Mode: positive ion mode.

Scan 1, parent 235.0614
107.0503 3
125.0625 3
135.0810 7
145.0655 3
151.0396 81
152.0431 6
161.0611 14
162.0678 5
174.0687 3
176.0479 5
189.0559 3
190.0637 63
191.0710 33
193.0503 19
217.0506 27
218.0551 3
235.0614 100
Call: Ion C12H11O5+, likely [M+H]+ of C12H10O5; structure open. Elutes at 2.8 min.
Candidates for C12H10O5 [M+H]+, with the chance of each: Cc1cc(O)cc2oc(CC(=O)O)cc(=O)c12 (in silico) 9%; 2-(5-hydroxy-7-methyl-2-oxochromen-4-yl)acetic acid, Cc1cc(O)c2c(CC(=O)O)cc(=O)oc2c1 5%; COc1ccc2c(CC(=O)O)cc(=O)oc2c1 3%; something else 83%
Annotated peaks: 135.0810 = C9H11O+; 151.0396 = C8H7O3+; 161.0611 = C10H9O2+; 191.0710 = C11H11O3+; 193.0503 = C10H9O4+; 217.0506 = C12H9O4+; 235.0614 = C12H11O5+ (precursor)

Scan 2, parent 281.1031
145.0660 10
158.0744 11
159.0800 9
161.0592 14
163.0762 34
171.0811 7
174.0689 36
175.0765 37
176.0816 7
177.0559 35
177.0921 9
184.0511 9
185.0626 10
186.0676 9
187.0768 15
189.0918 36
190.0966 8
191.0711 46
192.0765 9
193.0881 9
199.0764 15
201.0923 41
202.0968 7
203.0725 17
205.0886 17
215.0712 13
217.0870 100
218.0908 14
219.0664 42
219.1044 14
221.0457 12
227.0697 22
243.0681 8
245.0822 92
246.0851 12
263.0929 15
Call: Ion C14H17O6+, likely [M+H]+ of C14H16O6; structure open. Elutes at 3.2 min.
Annotated peaks: 145.0660 = C10H9O+; 159.0800 = C11H11O+; 161.0592 = C10H9O2+; 163.0762 = C10H11O2+; 171.0811 = C12H11O+; 175.0765 = C11H11O2+; 177.0559 = C10H9O3+; 177.0921 = C11H13O2+; 185.0626 = C12H9O2+; 187.0768 = C12H11O2+; 189.0918 = C12H13O2+; 191.0711 = C11H11O3+; 193.0881 = C11H13O3+; 199.0764 = C13H11O2+; 201.0923 = C13H13O2+; 203.0725 = C12H11O3+; 205.0886 = C12H13O3+; 215.0712 = C13H11O3+; 217.0870 = C13H13O3+; 219.0664 = C12H11O4+; 219.1044 = C13H15O3+; 221.0457 = C11H9O5+; 227.0697 = C14H11O3+; 245.0822 = C14H13O4+; 263.0929 = C14H15O5+

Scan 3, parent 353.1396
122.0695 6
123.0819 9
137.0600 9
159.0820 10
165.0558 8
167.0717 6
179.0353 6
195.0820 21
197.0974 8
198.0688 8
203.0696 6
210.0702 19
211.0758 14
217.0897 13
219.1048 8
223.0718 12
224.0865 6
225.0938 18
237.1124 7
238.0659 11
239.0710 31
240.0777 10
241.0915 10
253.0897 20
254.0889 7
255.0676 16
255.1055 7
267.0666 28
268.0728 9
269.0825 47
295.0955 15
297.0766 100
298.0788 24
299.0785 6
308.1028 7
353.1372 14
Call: Composition C21H21O5+; not identified further. Elutes at 4.1 min.
Annotated peaks: 123.0819 = C8H11O+; 137.0600 = C8H9O2+; 159.0820 = C11H11O+; 165.0558 = C9H9O3+; 167.0717 = C9H11O3+; 179.0353 = C9H7O4+; 195.0820 = C14H11O+; 197.0974 = C14H13O+; 203.0696 = C12H11O3+; 211.0758 = C14H11O2+; 217.0897 = C13H13O3+; 219.1048 = C13H15O3+; 225.0938 = C15H13O2+; 237.1124 = C13H17O4+; 239.0710 = C15H11O3+; 253.0897 = C16H13O3+; 255.0676 = C15H11O4+; 255.1055 = C16H15O3+; 267.0666 = C16H11O4+; 269.0825 = C16H13O4+; 295.0955 = C18H15O4+; 297.0766 = C17H13O5+; 353.1372 = C21H21O5+ (precursor)

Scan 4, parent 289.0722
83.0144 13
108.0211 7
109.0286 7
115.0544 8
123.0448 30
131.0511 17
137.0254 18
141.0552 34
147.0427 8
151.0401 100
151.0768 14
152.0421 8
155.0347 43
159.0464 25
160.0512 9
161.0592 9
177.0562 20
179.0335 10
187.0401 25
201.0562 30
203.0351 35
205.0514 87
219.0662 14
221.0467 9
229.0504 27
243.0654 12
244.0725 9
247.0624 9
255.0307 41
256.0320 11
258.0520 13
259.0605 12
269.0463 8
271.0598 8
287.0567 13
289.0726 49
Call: Ion C15H13O6+, likely [M+H]+ of C15H12O6; structure open. Elutes at 3.0 min.
Annotated peaks: 83.0144 = C4H3O2+; 109.0286 = C6H5O2+; 115.0544 = C9H7+; 131.0511 = C9H7O+; 137.0254 = C7H5O3+; 141.0552 = C7H9O3+; 151.0401 = C8H7O3+; 155.0347 = C7H7O4+; 159.0464 = C10H7O2+; 161.0592 = C10H9O2+; 177.0562 = C10H9O3+; 179.0335 = C9H7O4+; 187.0401 = C11H7O3+; 201.0562 = C12H9O3+; 203.0351 = C11H7O4+; 205.0514 = C11H9O4+; 219.0662 = C12H11O4+; 221.0467 = C11H9O5+; 229.0504 = C13H9O4+; 243.0654 = C14H11O4+; 247.0624 = C13H11O5+; 259.0605 = C14H11O5+; 271.0598 = C15H11O5+; 289.0726 = C15H13O6+ (precursor)

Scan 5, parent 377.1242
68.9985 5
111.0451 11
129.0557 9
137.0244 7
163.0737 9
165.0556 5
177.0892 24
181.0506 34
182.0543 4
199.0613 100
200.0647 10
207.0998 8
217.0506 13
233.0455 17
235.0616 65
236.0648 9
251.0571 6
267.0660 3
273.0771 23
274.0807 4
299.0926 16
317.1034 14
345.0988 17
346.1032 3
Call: Ion C19H21O8+, likely [M+H]+ of C19H20O8; structure open. Elutes at 3.3 min.
Annotated peaks: 68.9985 = C3HO2+; 111.0451 = C6H7O2+; 129.0557 = C6H9O3+; 137.0244 = C7H5O3+; 165.0556 = C9H9O3+; 181.0506 = C9H9O4+; 199.0613 = C9H11O5+; 217.0506 = C12H9O4+; 233.0455 = C12H9O5+; 235.0616 = C12H11O5+; 251.0571 = C12H11O6+; 273.0771 = C15H13O5+; 299.0926 = C17H15O5+; 317.1034 = C17H17O6+; 345.0988 = C18H17O7+

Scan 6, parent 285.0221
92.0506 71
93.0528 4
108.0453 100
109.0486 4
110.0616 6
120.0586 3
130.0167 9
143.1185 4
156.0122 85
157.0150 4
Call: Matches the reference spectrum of Sulfachloropyridazine. Formula C10H9ClN4O2S, ion [M+H]+, structure Nc1ccc(S(=O)(=O)Nc2ccc(Cl)nn2)cc1. Elutes at 2.8 min.
Annotated peaks: 92.0506 = C6H6N+ (piece *c1ccc(N)cc1); 108.0453 = C6H6NO+; 110.0616 = C6H8NO+; 130.0167 = C4H5ClN3+ (piece *Nc1ccc(Cl)nn1); 156.0122 = C6H6NO2S+ (piece *S(=O)(=O)c1ccc(N)cc1)

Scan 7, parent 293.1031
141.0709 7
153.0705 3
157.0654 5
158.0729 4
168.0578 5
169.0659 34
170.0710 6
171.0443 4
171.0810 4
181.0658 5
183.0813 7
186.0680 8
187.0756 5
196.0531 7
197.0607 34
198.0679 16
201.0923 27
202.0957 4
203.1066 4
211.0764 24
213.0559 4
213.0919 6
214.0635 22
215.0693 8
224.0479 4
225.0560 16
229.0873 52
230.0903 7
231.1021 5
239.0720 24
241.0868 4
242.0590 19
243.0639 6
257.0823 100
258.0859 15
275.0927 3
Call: Ion C15H17O6+, likely [M+H]+ of C15H16O6; structure open. Elutes at 3.3 min.
Candidates for C15H16O6 [M+H]+, with the chance of each: Altenuene, COc1cc(O)c2c(c1)C1=CC(O)C(O)CC1(C)OC2=O 12%; something else 88%
Annotated peaks: 141.0709 = C11H9+; 157.0654 = C11H9O+; 169.0659 = C12H9O+; 181.0658 = C13H9O+; 183.0813 = C13H11O+; 187.0756 = C12H11O2+; 197.0607 = C13H9O2+; 201.0923 = C13H13O2+; 211.0764 = C14H11O2+; 213.0559 = C13H9O3+; 213.0919 = C14H13O2+; 225.0560 = C14H9O3+; 229.0873 = C14H13O3+; 231.1021 = C14H15O3+; 239.0720 = C15H11O3+; 257.0823 = C15H13O4+

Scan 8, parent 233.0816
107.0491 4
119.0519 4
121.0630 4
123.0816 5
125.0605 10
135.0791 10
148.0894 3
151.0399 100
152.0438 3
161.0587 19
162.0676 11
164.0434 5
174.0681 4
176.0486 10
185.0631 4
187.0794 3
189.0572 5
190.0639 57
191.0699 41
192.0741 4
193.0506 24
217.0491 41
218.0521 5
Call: Tentative composition C13H13O4+. Elutes at 2.8 min.
Annotated peaks: 119.0519 = C8H7O+; 125.0605 = C7H9O2+; 151.0399 = C8H7O3+; 185.0631 = C12H9O2+; 189.0572 = C11H9O3+; 191.0699 = C11H11O3+; 193.0506 = C10H9O4+; 217.0491 = C12H9O4+

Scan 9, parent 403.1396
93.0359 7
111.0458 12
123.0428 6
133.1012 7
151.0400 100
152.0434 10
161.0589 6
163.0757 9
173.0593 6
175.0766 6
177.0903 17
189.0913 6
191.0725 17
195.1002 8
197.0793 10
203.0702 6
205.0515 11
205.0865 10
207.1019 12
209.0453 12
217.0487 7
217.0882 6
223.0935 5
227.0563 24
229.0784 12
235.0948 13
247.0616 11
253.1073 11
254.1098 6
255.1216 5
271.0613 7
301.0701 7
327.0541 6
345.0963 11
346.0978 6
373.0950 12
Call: Ion C21H23O8+, likely [M+H]+ of C21H22O8; structure open. Elutes at 3.4 min.
Candidates for C21H22O8 [M+H]+, with the chance of each: Pinophilin D, Cc1cc(O)cc(O)c1C(=O)OC1(C)C(=O)C=C2C=C(C=CCO)OCC2C1O 7%; Cc1cc(O)cc(O)c1C(=O)OC1CC2=C(COC(C3OC3C)=C2)C(=O)C1(C)O 5%; Pinophilin B, Cc1cc(O)cc(O)c1C(=O)OC1C2COC(C=CCO)=CC2=CC(=O)C1(C)O 4%; Entonaemin A, Cc1cc(O)cc(O)c1C(=O)OC1CC2=C(COC(C=CCO)=C2)C(=O)C1(C)O 4%; something else 80%
Annotated peaks: 93.0359 = C6H5O+; 111.0458 = C6H7O2+; 133.1012 = C10H13+; 151.0400 = C8H7O3+; 163.0757 = C10H11O2+; 173.0593 = C11H9O2+; 175.0766 = C11H11O2+; 177.0903 = C11H13O2+; 189.0913 = C12H13O2+; 191.0725 = C11H11O3+; 203.0702 = C12H11O3+; 205.0515 = C11H9O4+; 205.0865 = C12H13O3+; 207.1019 = C12H15O3+; 209.0453 = C10H9O5+; 217.0487 = C12H9O4+; 217.0882 = C13H13O3+; 227.0563 = C10H11O6+; 247.0616 = C13H11O5+; 253.1073 = C13H17O5+; 271.0613 = C15H11O5+; 301.0701 = C16H13O6+; 345.0963 = C18H17O7+; 373.0950 = C19H17O8+

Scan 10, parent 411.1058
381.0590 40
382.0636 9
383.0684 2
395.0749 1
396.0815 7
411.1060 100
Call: Composition C20H20NaO8+; not identified further. Elutes at 4.2 min.
Annotated peaks: 381.0590 = C18H14NaO8+; 411.1060 = C20H20NaO8+ (precursor)

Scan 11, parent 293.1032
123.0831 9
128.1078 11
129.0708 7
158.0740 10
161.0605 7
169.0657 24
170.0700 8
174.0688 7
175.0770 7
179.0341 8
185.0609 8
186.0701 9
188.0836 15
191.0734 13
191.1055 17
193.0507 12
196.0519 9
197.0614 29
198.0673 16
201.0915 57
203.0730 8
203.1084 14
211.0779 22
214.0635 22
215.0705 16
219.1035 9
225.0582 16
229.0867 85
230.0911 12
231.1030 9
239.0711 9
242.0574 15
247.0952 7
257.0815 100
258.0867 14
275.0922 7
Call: Ion C15H17O6+, likely [M+H]+ of C15H16O6; structure open. Elutes at 3.5 min.
Candidates for C15H16O6 [M+H]+, with the chance of each: Altenuene, COc1cc(O)c2c(c1)C1=CC(O)C(O)CC1(C)OC2=O 12%; something else 88%
Annotated peaks: 123.0831 = C8H11O+; 129.0708 = C10H9+; 161.0605 = C10H9O2+; 169.0657 = C12H9O+; 175.0770 = C11H11O2+; 179.0341 = C9H7O4+; 185.0609 = C12H9O2+; 191.0734 = C11H11O3+; 193.0507 = C10H9O4+; 197.0614 = C13H9O2+; 201.0915 = C13H13O2+; 203.0730 = C12H11O3+; 203.1084 = C13H15O2+; 211.0779 = C14H11O2+; 215.0705 = C13H11O3+; 219.1035 = C13H15O3+; 225.0582 = C14H9O3+; 229.0867 = C14H13O3+; 231.1030 = C14H15O3+; 239.0711 = C15H11O3+; 257.0815 = C15H13O4+; 275.0922 = C15H15O5+

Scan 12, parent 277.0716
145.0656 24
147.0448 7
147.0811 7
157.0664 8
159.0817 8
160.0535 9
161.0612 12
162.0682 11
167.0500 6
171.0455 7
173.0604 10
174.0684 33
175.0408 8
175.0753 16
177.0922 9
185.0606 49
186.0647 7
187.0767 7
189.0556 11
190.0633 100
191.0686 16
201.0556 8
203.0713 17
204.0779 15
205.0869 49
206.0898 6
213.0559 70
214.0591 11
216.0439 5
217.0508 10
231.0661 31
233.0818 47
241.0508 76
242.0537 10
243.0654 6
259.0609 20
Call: [M+H]+ of C14H12O6; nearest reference COc1cc(O)c2c(c1)C1(OC2=O)C(=O)C(=O)CC1C, or a close isomer. Elutes at 2.8 min.
Annotated peaks: 145.0656 = C10H9O+; 147.0448 = C9H7O2+; 147.0811 = C10H11O+; 157.0664 = C11H9O+; 159.0817 = C11H11O+; 161.0612 = C10H9O2+; 171.0455 = C11H7O2+; 173.0604 = C11H9O2+; 175.0408 = C10H7O3+; 175.0753 = C11H11O2+; 177.0922 = C11H13O2+; 187.0767 = C12H11O2+; 189.0556 = C11H9O3+; 201.0556 = C12H9O3+; 203.0713 = C12H11O3+; 205.0869 = C12H13O3+; 231.0661 = C13H11O4+; 233.0818 = C13H13O4+; 259.0609 = C14H11O5+

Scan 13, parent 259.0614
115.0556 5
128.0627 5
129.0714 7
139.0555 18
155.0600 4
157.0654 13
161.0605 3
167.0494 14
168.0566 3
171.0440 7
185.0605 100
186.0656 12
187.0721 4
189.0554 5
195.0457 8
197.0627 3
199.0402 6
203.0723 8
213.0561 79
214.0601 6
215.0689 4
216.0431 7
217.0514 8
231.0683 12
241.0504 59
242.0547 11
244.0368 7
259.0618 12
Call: Composition C14H11O5+; not identified further. Elutes at 2.8 min.
Annotated peaks: 115.0556 = C9H7+; 129.0714 = C10H9+; 139.0555 = C11H7+; 157.0654 = C11H9O+; 167.0494 = C12H7O+; 171.0440 = C11H7O2+; 185.0605 = C12H9O2+; 189.0554 = C11H9O3+; 195.0457 = C13H7O2+; 199.0402 = C12H7O3+; 203.0723 = C12H11O3+; 213.0561 = C13H9O3+; 217.0514 = C12H9O4+; 231.0683 = C13H11O4+; 241.0504 = C14H9O4+; 259.0618 = C14H11O5+ (precursor)

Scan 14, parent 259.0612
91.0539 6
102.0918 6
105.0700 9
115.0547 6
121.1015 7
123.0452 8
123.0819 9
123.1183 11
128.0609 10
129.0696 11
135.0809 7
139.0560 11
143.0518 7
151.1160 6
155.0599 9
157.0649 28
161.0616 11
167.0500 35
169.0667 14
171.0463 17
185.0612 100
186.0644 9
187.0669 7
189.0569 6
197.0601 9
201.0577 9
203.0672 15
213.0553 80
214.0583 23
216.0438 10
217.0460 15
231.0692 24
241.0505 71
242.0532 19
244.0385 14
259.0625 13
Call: Composition C14H11O5+; not identified further. Elutes at 2.9 min.
Annotated peaks: 91.0539 = C7H7+; 115.0547 = C9H7+; 129.0696 = C10H9+; 139.0560 = C11H7+; 143.0518 = C10H7O+; 157.0649 = C11H9O+; 161.0616 = C10H9O2+; 167.0500 = C12H7O+; 169.0667 = C12H9O+; 171.0463 = C11H7O2+; 185.0612 = C12H9O2+; 189.0569 = C11H9O3+; 197.0601 = C13H9O2+; 201.0577 = C12H9O3+; 213.0553 = C13H9O3+; 231.0692 = C13H11O4+; 241.0505 = C14H9O4+; 259.0625 = C14H11O5+ (precursor)

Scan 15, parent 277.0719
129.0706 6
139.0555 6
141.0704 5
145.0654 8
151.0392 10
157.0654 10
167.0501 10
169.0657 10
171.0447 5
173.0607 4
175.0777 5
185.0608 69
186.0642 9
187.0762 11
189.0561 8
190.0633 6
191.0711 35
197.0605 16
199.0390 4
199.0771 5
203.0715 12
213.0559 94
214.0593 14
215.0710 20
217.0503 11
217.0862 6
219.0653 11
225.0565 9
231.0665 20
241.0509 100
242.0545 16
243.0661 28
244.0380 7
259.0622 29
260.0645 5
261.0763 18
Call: Ion C14H13O6+, likely [M+H]+ of C14H12O6; structure open. Elutes at 2.8 min.
Annotated peaks: 129.0706 = C10H9+; 139.0555 = C11H7+; 141.0704 = C11H9+; 145.0654 = C10H9O+; 151.0392 = C8H7O3+; 157.0654 = C11H9O+; 167.0501 = C12H7O+; 169.0657 = C12H9O+; 171.0447 = C11H7O2+; 173.0607 = C11H9O2+; 175.0777 = C11H11O2+; 185.0608 = C12H9O2+; 187.0762 = C12H11O2+; 189.0561 = C11H9O3+; 191.0711 = C11H11O3+; 197.0605 = C13H9O2+; 199.0390 = C12H7O3+; 199.0771 = C13H11O2+; 203.0715 = C12H11O3+; 213.0559 = C13H9O3+; 215.0710 = C13H11O3+; 217.0503 = C12H9O4+; 219.0653 = C12H11O4+; 231.0665 = C13H11O4+; 241.0509 = C14H9O4+; 259.0622 = C14H11O5+

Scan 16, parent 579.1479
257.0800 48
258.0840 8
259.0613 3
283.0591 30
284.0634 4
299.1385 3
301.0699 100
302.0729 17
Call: Composition C28H28NaO12+; not identified further. Elutes at 3.1 min.

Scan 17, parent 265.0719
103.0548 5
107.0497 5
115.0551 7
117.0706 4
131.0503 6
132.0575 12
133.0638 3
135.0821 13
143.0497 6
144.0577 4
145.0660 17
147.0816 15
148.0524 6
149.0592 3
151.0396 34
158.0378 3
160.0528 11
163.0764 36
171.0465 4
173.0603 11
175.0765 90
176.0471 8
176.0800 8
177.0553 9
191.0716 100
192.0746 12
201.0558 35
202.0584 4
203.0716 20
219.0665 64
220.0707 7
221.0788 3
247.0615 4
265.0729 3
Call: Ion C13H13O6+, likely [M+H]+ of C13H12O6; structure open. Elutes at 3.2 min.
Candidates for C13H12O6 [M+H]+, with the chance of each: COc1cc(O)c2c(c1)C1OC(=O)CC1(C)OC2=O 26%; something else 74%
Annotated peaks: 103.0548 = C8H7+; 107.0497 = C7H7O+; 115.0551 = C9H7+; 131.0503 = C9H7O+; 135.0821 = C9H11O+; 143.0497 = C10H7O+; 145.0660 = C10H9O+; 147.0816 = C10H11O+; 151.0396 = C8H7O3+; 163.0764 = C10H11O2+; 173.0603 = C11H9O2+; 175.0765 = C11H11O2+; 177.0553 = C10H9O3+; 191.0716 = C11H11O3+; 201.0558 = C12H9O3+; 203.0716 = C12H11O3+; 219.0665 = C12H11O4+; 265.0729 = C13H13O6+ (precursor)

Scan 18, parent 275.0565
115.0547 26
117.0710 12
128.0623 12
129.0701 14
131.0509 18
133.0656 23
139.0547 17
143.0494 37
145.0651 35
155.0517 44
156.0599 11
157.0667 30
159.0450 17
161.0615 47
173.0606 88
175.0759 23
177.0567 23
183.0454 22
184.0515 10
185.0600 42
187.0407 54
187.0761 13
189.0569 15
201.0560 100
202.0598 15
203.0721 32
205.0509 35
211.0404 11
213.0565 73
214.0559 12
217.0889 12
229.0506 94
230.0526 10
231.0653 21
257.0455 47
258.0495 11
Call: Ion C14H11O6+, likely [M+H]+ of C14H10O6; structure open. Elutes at 3.1 min.
Annotated peaks: 115.0547 = C9H7+; 129.0701 = C10H9+; 131.0509 = C9H7O+; 139.0547 = C11H7+; 143.0494 = C10H7O+; 145.0651 = C10H9O+; 155.0517 = C11H7O+; 157.0667 = C11H9O+; 159.0450 = C10H7O2+; 161.0615 = C10H9O2+; 173.0606 = C11H9O2+; 175.0759 = C11H11O2+; 177.0567 = C10H9O3+; 183.0454 = C12H7O2+; 185.0600 = C12H9O2+; 187.0407 = C11H7O3+; 187.0761 = C12H11O2+; 189.0569 = C11H9O3+; 201.0560 = C12H9O3+; 203.0721 = C12H11O3+; 205.0509 = C11H9O4+; 211.0404 = C13H7O3+; 213.0565 = C13H9O3+; 229.0506 = C13H9O4+; 231.0653 = C13H11O4+; 257.0455 = C14H9O5+

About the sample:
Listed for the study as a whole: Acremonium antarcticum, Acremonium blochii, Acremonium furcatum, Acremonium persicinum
MS platform: impact HD
Preparation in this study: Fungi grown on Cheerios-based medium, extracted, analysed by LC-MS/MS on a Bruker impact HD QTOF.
Method: LC-MS/MS, Bruker impact HD
Medium: Cheerios-based medium
Project: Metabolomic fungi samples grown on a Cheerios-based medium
